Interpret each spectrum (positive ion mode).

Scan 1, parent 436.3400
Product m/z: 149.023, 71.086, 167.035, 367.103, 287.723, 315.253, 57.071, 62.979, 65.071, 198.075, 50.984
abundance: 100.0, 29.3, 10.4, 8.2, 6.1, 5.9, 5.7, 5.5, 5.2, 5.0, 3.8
ann: C8H5O3+, C5H11+, C8H7O4+, -, -, C18H35O4+ (loss of C8H11N), C4H9+, -, -, C9H12NO4+, -
Best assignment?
C26H46NO4+; most likely C26H42O4 as [M+NH4]+. No structure assigned. Class: Benzene and substituted derivatives. (p = 0.91). RT = 10 s.
Possible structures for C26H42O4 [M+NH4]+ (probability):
Dinonyl phthalate, CCCCCCCCCOC(=O)c1ccccc1C(=O)OCCCCCCCCC (0.11)
Octyl decyl phthalate, CCCCCCCCCCOC(=O)c1ccccc1C(=O)OCCCCCCCC (0.05)
1-O-heptyl 2-O-undecyl benzene-1,2-dicarboxylate, CCCCCCCCCCCOC(=O)c1ccccc1C(=O)OCCCCCCC (0.04)
bis(2-ethylheptyl) benzene-1,2-dicarboxylate, CCCCCC(CC)COC(=O)c1ccccc1C(=O)OCC(CC)CCCCC (0.03)
something else (0.77)

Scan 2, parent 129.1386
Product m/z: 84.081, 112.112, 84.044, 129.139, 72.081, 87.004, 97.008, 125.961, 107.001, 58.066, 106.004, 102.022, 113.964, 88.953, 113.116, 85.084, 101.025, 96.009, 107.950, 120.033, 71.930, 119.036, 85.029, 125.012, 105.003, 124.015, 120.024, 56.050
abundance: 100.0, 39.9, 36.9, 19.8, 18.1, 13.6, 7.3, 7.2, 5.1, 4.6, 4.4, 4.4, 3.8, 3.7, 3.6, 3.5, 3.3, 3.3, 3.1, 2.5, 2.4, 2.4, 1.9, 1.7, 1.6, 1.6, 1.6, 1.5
ann: C5H10N+ (loss of C2H7N), C7H14N+ (loss of NH3), -, precursor, C4H10N+ (loss of C3H7N), -, -, -, -, C3H8N+ (loss of C4H9N), -, -, -, -, -, -, -, -, -, -, -, -, -, -, -, -, -, -
What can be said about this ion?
Ion formula C7H17N2+; adduct and structure open. Possibly formed in the source. (p = 0.93). RT = 16 s

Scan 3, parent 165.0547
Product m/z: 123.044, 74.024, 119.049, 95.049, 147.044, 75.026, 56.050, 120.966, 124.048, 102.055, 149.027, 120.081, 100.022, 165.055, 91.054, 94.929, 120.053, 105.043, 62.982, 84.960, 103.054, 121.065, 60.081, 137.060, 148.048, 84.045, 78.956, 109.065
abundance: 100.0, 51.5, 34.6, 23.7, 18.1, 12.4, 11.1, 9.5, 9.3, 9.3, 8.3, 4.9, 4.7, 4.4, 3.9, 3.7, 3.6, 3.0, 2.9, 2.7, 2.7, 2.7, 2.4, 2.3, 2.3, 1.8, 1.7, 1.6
ann: C7H7O2+ (loss of C2H2O), -, C8H7O+ (loss of CH2O2), C6H7O+ (loss of C3H2O2), C9H7O2+ (loss of H2O), -, -, -, -, -, -, -, -, precursor, -, -, -, -, -, -, -, -, -, -, -, -, -, -
Annotation?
Ion formula C9H9O3+; adduct and structure open. (p = 0.99). RT = 25 s

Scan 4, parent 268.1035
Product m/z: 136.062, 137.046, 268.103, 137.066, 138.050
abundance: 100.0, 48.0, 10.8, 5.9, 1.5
ann: C5H6N5+ protonated adenine, C5H5N4O+ (loss of C5H9NO3), precursor, -, -
Annotation?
[M+H]+ of C10H13N5O4: Adenosine, Nc1ncnc2c1ncn2C1OC(CO)C(O)C1O. Class: Purine nucleosides. (p = 0.92). RT = 26 s.
Possible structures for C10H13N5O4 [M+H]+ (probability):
Adenosine, Nc1ncnc2c1ncn2C1OC(CO)C(O)C1O (0.92)
something else (0.08)

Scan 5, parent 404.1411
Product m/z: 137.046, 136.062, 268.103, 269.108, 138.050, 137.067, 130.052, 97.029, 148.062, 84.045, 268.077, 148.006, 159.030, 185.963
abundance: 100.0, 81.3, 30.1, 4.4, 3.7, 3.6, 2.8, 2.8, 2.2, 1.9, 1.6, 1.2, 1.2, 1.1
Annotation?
Unassigned. RT = 28 s

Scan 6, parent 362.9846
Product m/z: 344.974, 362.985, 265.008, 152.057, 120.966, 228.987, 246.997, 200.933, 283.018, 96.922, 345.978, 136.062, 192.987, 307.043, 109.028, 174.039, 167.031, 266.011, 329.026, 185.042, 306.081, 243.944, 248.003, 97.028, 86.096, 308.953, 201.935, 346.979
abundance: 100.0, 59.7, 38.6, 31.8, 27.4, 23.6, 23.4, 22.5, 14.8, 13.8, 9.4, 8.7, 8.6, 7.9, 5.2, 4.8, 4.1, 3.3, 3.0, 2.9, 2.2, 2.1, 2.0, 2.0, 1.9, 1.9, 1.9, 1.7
ann: C6H12NaO11P2+ (loss of H2O), precursor, C6H11NaO8P+ (loss of H3PO4), -, -, CH11O9P2+ (loss of C5H3NaO3), -, H4NaO7P2+ (loss of C6H10O5), C6H13NaO9P+ (loss of HPO3), -, -, -, C3H7NaO6P+ (loss of C3H7O6P), -, C6H5O2+, -, -, -, -, -, -, -, -, -, -, -, -, -
What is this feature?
C6H14NaO12P2+; most likely C6H14O12P2 as [M+Na]+. No structure assigned. Class: Organooxygen compounds. (p = 0.95). RT = 29 s.
Possible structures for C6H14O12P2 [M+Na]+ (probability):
1,6-di-O-phosphono-fructose, O=C(COP(=O)(O)O)C(O)C(O)C(O)COP(=O)(O)O (0.43)
O=P(O)(O)OCC1OC(O)(CO)C(OP(=O)(O)O)C1O (0.06)
Fosfructose, O=P(O)(O)OCC1OC(O)(COP(=O)(O)O)C(O)C1O (0.06)
O=CC(O)(COP(=O)(O)O)C(O)C(O)COP(=O)(O)O (0.06)
O=C(COP(=O)(O)O)C(O)C(O)C(CO)OP(=O)(O)O (0.03)
something else (0.36)

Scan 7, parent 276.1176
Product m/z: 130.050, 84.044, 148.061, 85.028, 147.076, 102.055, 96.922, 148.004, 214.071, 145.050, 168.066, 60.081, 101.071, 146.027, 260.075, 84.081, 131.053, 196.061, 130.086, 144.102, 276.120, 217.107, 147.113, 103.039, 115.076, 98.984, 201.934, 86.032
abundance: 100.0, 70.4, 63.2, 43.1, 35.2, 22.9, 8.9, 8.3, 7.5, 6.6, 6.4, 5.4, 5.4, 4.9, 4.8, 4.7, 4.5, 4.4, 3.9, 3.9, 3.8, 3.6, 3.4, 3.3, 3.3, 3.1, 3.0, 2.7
ann: C5H8NO3+ (loss of C5H10N2O3), C4H6NO+ (loss of C6H12N2O5), C5H10NO4+ (loss of C5H8N2O2), C4H5O2+ (loss of C6H13N3O4), C5H11N2O3+ (loss of C5H7NO3), C4H8NO2+ (loss of C6H10N2O4), -, -, C9H12NO5+ (loss of CH6N2O), C6H9O4+ (loss of C4H9N3O2), C8H10NO3+ (loss of C2H8N2O3), C3H10N+, C4H9N2O+ (loss of C6H9NO5), -, -, C5H10N+ (loss of C5H8N2O6), -, C9H10NO4+ (loss of CH8N2O2), -, -, precursor, -, -, -, -, -, -, -
Best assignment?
Ion formula C10H18N3O6+; adduct and structure open. Class: Carboxylic acids and derivatives. (p = 1.00). RT = 43 s

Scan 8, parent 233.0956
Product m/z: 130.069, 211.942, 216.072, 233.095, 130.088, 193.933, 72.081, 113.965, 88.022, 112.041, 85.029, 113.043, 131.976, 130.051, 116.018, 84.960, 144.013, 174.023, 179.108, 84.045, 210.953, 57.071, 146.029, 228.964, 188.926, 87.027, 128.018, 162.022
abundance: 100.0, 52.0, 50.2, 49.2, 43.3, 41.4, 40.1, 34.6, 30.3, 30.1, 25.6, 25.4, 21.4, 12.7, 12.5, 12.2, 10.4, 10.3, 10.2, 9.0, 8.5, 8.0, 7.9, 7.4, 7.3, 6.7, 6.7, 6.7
ann: C6H12NS+ (loss of C3H5NO3), -, -, precursor, -, -, C4H10N+ (loss of C5H7NO3S), C3NO2S+ (loss of C6H17NO), C3H6NS+ (loss of C6H11NO3), C5H6NO2+ (loss of C4H11NOS), C4H5O2+ (loss of C5H12N2OS), -, C3H2NO3S+ (loss of C6H15N), -, C4H6NOS+ (loss of C5H11NO2), -, C5H6NO2S+ (loss of C4H11NO), -, -, C4H6NO+ (loss of C5H11NO2S), -, C4H9+ (loss of C5H8N2O3S), -, -, -, C4H7S+ (loss of C5H10N2O3), -, C5H8NO3S+ (loss of C4H9N)
Identity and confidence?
C9H17N2O3S+; most likely C9H16N2O3S as [M+H]+. No structure assigned. Class: Carboxylic acids and derivatives. (p = 0.96). RT = 84 s.
Possible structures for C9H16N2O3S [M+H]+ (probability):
CCCC1NC(C(=O)NCC(=O)O)CS1 (in silico) (0.13)
CC(C)C1NC(C(=O)NCC(=O)O)CS1 (in silico) (0.03)
something else (0.84)

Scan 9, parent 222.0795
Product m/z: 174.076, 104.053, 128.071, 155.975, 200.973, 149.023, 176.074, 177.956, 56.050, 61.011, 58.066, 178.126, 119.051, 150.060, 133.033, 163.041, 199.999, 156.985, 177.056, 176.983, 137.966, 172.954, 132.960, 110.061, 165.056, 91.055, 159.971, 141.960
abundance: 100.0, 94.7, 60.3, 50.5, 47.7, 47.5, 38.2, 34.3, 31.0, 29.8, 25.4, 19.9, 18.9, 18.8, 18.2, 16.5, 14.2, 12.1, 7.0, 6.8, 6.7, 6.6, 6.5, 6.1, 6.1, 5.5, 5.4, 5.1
ann: C7H12NO4+ (loss of CH4S), C4H10NS+ (loss of C4H6O4), C6H10NO2+ (loss of C2H6O2S), -, -, -, C7H14NO2S+ (loss of CH2O2), -, C3H6N+ (loss of C5H10O4S), C2H5S+ (loss of C6H11NO4), C3H8N+ (loss of C5H8O4S), -, -, -, -, C6H11O3S+ (loss of C2H5NO), -, -, -, -, -, -, -, C6H8NO+ (loss of C2H8O3S), -, C7H7+ (loss of CH9NO4S), -, -
Which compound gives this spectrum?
C8H16NO4S+; most likely C8H15NO4S as [M+H]+. No structure assigned. Class: Carboxylic acids and derivatives. (p = 0.98). RT = 90 s.
Possible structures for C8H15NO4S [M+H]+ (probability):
N-lactoyl-Methionine, CSCCC(NC(=O)C(C)O)C(=O)O (0.43)
something else (0.57)

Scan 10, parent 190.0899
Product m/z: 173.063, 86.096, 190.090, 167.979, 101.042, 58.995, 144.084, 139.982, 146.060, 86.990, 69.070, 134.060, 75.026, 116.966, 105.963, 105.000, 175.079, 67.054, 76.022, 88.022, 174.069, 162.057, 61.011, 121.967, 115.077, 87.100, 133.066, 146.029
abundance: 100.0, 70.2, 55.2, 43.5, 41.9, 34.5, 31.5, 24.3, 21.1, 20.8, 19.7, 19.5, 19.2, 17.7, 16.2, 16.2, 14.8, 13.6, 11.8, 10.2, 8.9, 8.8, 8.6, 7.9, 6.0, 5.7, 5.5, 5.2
ann: C8H13O2S+ (loss of NH3), C5H12N+ (loss of C3H4O2S), precursor, -, C5H9S+ (loss of C3H7NO2), C2H3S+ (loss of C6H13NO2), C7H14NS+ (loss of CH2O2), -, -, C3H3OS+ (loss of C5H13NO), C5H9+ (loss of C3H7NO2S), -, C3H7S+ (loss of C5H9NO2), -, -, C3H5O2S+ (loss of C5H11N), -, C5H7+ (loss of C3H9NO2S), C2H6NS+ (loss of C6H10O2), C3H6NS+ (loss of C5H10O2), -, -, C2H5S+ (loss of C6H11NO2), -, C6H11O2+ (loss of C2H5NS), -, -, -
Best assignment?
C8H16NO2S+; most likely C8H15NO2S as [M+H]+. No structure assigned. Class: Carboxylic acids and derivatives. (p = 0.95). RT = 105 s.
Possible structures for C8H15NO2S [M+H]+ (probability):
2-(2-methylpropyl)-1,3-thiazolidine-4-carboxylic acid, CC(C)CC1NC(C(=O)O)CS1 (0.10)
2-butan-2-yl-1,3-thiazolidine-4-carboxylic acid, CCC(C)C1NC(C(=O)O)CS1 (0.10)
2-butyl-1,3-thiazolidine-4-carboxylic acid, CCCCC1NC(C(=O)O)CS1 (0.07)
2-(tert-butyl)-1,3-thiazolane-4-carboxylic acid, CC(C)(C)C1NC(C(=O)O)CS1 (0.04)
2,2-diethyl-1,3-thiazolidine-4-carboxylic acid, CCC1(CC)NC(C(=O)O)CS1 (0.03)
something else (0.66)

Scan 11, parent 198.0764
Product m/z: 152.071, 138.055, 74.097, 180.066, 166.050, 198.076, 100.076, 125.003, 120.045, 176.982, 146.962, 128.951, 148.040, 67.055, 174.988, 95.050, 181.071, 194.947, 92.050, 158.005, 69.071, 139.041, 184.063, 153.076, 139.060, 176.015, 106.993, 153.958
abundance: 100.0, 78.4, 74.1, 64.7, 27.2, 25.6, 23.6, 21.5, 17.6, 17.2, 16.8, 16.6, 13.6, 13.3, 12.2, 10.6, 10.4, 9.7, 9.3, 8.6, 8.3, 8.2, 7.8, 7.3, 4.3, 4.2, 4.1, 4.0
ann: C8H10NO2+ (loss of CH2O2), C7H8NO2+ (loss of C2H4O2), -, C9H10NO3+ (loss of H2O), C8H8NO3+ (loss of CH4O), precursor, C5H10NO+ (loss of C4H2O3), -, C7H6NO+ (loss of C2H6O3), -, -, -, C8H6NO2+ (loss of CH6O2), C5H7+ (loss of C4H5NO4), -, C6H7O+ (loss of C3H5NO3), -, -, C6H6N+ (loss of C3H6O4), -, C5H9+ (loss of C4H3NO4), -, -, -, -, -, -, -
What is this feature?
Tentative composition C9H12NO4+. Possibly formed in the source. (p = 0.81). RT = 106 s

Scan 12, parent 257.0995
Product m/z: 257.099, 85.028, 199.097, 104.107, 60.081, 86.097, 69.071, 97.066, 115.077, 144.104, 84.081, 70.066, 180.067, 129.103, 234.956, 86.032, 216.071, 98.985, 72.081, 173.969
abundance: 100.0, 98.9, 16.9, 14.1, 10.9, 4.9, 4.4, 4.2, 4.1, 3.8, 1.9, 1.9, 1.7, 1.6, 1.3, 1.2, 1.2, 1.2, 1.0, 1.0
ann: precursor, C4H5O2+ (loss of C6H13NaO4), C10H15O4+ (loss of H3NaO2), -, -, -, C5H9+ (loss of C5H9NaO6), C6H9O+ (loss of C4H9NaO5), -, -, -, -, -, -, -, -, -, -, -, -
Best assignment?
C10H18NaO6+; most likely C10H18O6 as [M+Na]+. No structure assigned. Another ion of the same compound would help confirm this. (p = 0.90). RT = 114 s

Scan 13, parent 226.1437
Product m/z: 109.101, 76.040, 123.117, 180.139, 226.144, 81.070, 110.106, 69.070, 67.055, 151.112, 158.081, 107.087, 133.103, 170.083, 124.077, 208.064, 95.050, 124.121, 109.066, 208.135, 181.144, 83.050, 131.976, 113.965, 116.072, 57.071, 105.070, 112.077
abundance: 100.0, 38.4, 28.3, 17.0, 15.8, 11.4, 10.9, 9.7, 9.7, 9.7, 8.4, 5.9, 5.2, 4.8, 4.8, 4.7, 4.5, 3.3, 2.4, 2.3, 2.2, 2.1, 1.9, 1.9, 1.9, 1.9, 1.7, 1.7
ann: C8H13+ (loss of C4H7NO3), C2H6NO2+ (loss of C10H14O), C9H15+ (loss of C3H5NO3), C11H18NO+ (loss of CH2O2), precursor, C6H9+ (loss of C6H11NO3), -, C5H9+ (loss of C7H11NO3), C5H7+ (loss of C7H13NO3), C10H15O+ (loss of C2H5NO2), C7H12NO3+ (loss of C5H8), C8H11+ (loss of C4H9NO3), -, -, -, -, C6H7O+ (loss of C6H13NO2), -, -, -, -, -, -, -, -, -, -, -
What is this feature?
Ion formula C12H20NO3+; adduct and structure open. Class: Carboxylic acids and derivatives. (p = 1.00). RT = 129 s

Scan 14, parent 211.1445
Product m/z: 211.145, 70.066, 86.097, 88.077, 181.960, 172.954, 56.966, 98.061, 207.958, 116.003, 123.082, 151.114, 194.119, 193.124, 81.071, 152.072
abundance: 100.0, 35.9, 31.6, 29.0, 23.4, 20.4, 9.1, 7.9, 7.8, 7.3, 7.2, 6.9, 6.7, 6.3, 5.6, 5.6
ann: precursor, C4H8N+ (loss of C7H11NO2), C5H12N+ (loss of C6H7NO2), C4H10NO+ (loss of C7H9NO), -, -, -, C5H8NO+ (loss of C6H11NO), -, -, C8H11O+ (loss of C3H8N2O), -, C11H16NO2+ (loss of NH3), -, C6H9+ (loss of C5H10N2O2), C8H10NO2+ (loss of C3H9N)
Which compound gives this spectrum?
Ion formula C11H19N2O2+; adduct and structure open. Class: Carboxylic acids and derivatives. (p = 0.99). RT = 131 s

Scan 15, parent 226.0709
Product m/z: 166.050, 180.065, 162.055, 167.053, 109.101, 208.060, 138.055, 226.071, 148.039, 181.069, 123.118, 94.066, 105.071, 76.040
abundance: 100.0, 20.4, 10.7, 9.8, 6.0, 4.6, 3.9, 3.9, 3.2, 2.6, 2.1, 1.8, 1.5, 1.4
ann: C8H8NO3+ (loss of C2H4O2), C9H10NO3+ (loss of CH2O2), C9H8NO2+ (loss of CH2O2 + H2O), -, -, C10H10NO4+ (loss of H2O), -, precursor, -, -, -, -, -, -
Annotation?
C10H12NO5+; most likely C10H11NO5 as [M+H]+. No structure assigned. (p = 0.98). RT = 138 s.
Possible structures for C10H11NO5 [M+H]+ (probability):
2-(4-hydroxyanilino)butanedioic acid, O=C(O)CC(Nc1ccc(O)cc1)C(=O)O (0.21)
something else (0.79)

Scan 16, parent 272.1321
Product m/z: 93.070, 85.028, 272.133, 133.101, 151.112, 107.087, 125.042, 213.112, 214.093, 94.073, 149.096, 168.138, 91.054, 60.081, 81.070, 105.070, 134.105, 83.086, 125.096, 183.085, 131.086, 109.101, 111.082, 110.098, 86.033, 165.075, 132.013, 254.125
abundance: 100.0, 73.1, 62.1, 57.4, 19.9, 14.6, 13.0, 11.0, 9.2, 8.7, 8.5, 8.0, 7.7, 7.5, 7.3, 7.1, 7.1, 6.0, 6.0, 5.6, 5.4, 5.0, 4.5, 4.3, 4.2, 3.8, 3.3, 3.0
ann: C7H9+ (loss of C6H13NO3S), C4H5O2+ (loss of C9H17NOS), precursor, C10H13+ (loss of C3H9NO3S), C10H15O+ (loss of C3H7NO2S), C8H11+ (loss of C5H11NO3S), C7H9S+ (loss of C6H13NO3), -, -, -, C10H13O+ (loss of C3H9NO2S), C10H18NO+ (loss of C3H4O2S), C7H7+ (loss of C6H15NO3S), C3H10N+, C6H9+ (loss of C7H13NO3S), C8H9+ (loss of C5H13NO3S), -, C6H11+ (loss of C7H11NO3S), C8H13O+ (loss of C5H9NO2S), C10H15OS+ (loss of C3H7NO2), C10H11+ (loss of C3H11NO3S), C8H13+ (loss of C5H9NO3S), C7H11O+ (loss of C6H11NO2S), C7H12N+ (loss of C6H10O3S), -, -, -, -
Identity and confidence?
Ion formula C13H22NO3S+; adduct and structure open. Class: Carboxylic acids and derivatives. (p = 0.98). RT = 152 s

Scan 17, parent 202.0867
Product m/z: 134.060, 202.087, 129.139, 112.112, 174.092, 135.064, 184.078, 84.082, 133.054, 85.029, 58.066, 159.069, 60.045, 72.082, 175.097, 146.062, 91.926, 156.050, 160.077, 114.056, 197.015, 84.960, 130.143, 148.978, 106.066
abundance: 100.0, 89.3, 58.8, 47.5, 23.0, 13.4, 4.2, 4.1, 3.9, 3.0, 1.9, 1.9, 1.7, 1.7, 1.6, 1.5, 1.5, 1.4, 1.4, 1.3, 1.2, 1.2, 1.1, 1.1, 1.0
ann: C8H8NO+ (loss of C4H4O), precursor, -, -, C11H12NO+ (loss of CO), -, -, -, -, -, -, -, -, -, -, -, -, -, -, -, -, -, -, -, -
Which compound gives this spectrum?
Ion formula C12H12NO2+; adduct and structure open. (p = 0.92). RT = 158 s.
Possible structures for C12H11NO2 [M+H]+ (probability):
1H-indol-5-yl cyclopropanecarboxylate, O=C(Oc1ccc2[nH]ccc2c1)C1CC1 (0.08)
1H-indol-3-yl but-2-enoate, CC=CC(=O)Oc1c[nH]c2ccccc12 (0.04)
something else (0.88)

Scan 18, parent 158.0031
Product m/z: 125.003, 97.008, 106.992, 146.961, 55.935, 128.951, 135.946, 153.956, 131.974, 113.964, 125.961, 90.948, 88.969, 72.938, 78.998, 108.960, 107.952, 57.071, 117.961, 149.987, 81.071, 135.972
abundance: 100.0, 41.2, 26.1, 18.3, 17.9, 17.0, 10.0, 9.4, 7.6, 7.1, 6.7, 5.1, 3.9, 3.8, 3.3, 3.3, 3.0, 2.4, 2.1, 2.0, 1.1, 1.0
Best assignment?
No annotation. RT = 166 s

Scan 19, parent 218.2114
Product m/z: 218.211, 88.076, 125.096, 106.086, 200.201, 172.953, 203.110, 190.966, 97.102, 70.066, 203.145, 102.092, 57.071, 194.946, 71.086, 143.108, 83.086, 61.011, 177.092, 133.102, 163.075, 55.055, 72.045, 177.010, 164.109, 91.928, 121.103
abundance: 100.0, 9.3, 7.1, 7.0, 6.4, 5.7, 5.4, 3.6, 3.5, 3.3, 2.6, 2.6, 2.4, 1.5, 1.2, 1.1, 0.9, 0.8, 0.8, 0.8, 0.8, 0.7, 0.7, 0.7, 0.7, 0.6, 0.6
ann: precursor, -, -, -, C12H26NO+ (loss of H2O), -, -, -, C7H13+ (loss of C5H15NO2), -, -, -, C4H9+ (loss of C8H19NO2), -, C5H11+ (loss of C7H17NO2), -, C6H11+ (loss of C6H17NO2), -, -, -, -, C4H7+ (loss of C8H21NO2), -, -, -, -, -
What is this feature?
Ion formula C12H28NO2+; adduct and structure open. Class: Fatty Acyls. (p = 1.00). RT = 172 s

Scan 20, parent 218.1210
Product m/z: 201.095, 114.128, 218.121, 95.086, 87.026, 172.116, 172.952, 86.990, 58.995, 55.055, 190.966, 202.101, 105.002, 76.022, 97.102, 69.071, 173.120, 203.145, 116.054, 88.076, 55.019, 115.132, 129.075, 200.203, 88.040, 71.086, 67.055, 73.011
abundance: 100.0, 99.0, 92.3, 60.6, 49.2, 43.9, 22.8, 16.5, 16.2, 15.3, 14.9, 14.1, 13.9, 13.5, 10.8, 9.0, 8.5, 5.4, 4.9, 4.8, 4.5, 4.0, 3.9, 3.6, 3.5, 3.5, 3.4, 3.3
ann: C10H17O2S+ (loss of NH3), C7H16N+ (loss of C3H4O2S), precursor, C7H11+ (loss of C3H9NO2S), C4H7S+ (loss of C6H13NO2), C9H18NS+ (loss of CH2O2), -, C3H3OS+ (loss of C7H17NO), C2H3S+ (loss of C8H17NO2), C4H7+ (loss of C6H13NO2S), -, -, C3H5O2S+ (loss of C7H15N), C2H6NS+ (loss of C8H14O2), C7H13+ (loss of C3H7NO2S), C5H9+ (loss of C5H11NO2S), -, -, C5H10NS+ (loss of C5H10O2), C4H10NO+ (loss of C6H10OS), C3H3O+ (loss of C7H17NOS), -, -, -, -, -, -, -
Which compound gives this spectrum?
C10H20NO2S+; most likely C10H19NO2S as [M+H]+. No structure assigned. Class: Carboxylic acids and derivatives. (p = 0.98). RT = 179 s.
Possible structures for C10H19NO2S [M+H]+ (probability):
2-hexyl-1,3-thiazolidine-4-carboxylic acid, CCCCCCC1NC(C(=O)O)CS1 (0.38)
something else (0.62)

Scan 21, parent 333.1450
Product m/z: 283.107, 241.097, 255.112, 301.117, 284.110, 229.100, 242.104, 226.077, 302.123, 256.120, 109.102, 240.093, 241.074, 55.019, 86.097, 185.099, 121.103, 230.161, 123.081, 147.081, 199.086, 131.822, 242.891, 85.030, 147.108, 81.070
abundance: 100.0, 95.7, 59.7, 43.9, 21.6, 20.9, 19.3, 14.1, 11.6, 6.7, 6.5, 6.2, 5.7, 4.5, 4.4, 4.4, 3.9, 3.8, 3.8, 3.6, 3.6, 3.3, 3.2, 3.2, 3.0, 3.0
ann: C16H15N2O3+ (loss of CH6O2), C14H13N2O2+ (loss of C3H8O3), C15H15N2O2+ (loss of C2H6O3), C16H17N2O4+ (loss of CH4O), -, -, C11H16NO5+ (loss of C6H5N), -, -, C12H18NO5+ (loss of C5H3N), C8H13+, -, -, C3H3O+, C5H12N+, -, -, -, -, -, -, -, -, -, -, -
Annotation?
C17H21N2O5+; most likely C17H20N2O5 as [M+H]+. No structure assigned. (p = 0.96). RT = 184 s

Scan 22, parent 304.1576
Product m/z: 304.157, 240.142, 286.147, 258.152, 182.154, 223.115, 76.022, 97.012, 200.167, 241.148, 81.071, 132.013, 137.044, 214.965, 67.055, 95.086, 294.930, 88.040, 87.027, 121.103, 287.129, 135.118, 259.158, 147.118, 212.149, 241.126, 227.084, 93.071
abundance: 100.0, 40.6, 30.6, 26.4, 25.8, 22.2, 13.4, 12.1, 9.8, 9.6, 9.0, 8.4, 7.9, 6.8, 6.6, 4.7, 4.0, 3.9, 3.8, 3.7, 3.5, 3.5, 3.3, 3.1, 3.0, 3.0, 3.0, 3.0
ann: precursor, C13H22NOS+ (loss of CH2O2 + H2O), C14H24NO3S+ (loss of H2O), C13H24NO2S+ (loss of CH2O2), C11H20NO+ (loss of C3H6O3S), C13H19OS+ (loss of CH7NO3), C2H6NS+, C5H5S+, -, -, C6H9+, -, -, -, C5H7+, C7H11+, -, C3H6NO2+, C4H7S+, -, C14H23O4S+ (loss of NH3), C10H15+ (loss of C4H11NO4S), -, -, -, C13H21O2S+ (loss of CH5NO2), -, C7H9+
Annotation?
C14H26NO4S+; most likely C14H25NO4S as [M+H]+. No structure assigned. Class: Carboxylic acids and derivatives. (p = 0.94). RT = 186 s.
Possible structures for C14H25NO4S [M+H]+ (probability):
O=C(O)CCCCCCCCCC1NC(C(=O)O)CS1 (in silico) (0.15)
something else (0.85)

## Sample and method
Source: Mus musculus
MS platform: Q-Exactive
Preparation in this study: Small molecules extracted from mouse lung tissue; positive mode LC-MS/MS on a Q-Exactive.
Treatment: air control
Setting: On counter
Medium: high-fat diet
Genotype: LDLR knockout
Material: lung tissue
Time: 4 weeks
Method: positive mode LC-MS/MS, Q-Exactive
Latitude and longitude as deposited: 32.84 N, 117.26 W
Dataset: Mouse Lung Tissue Extract
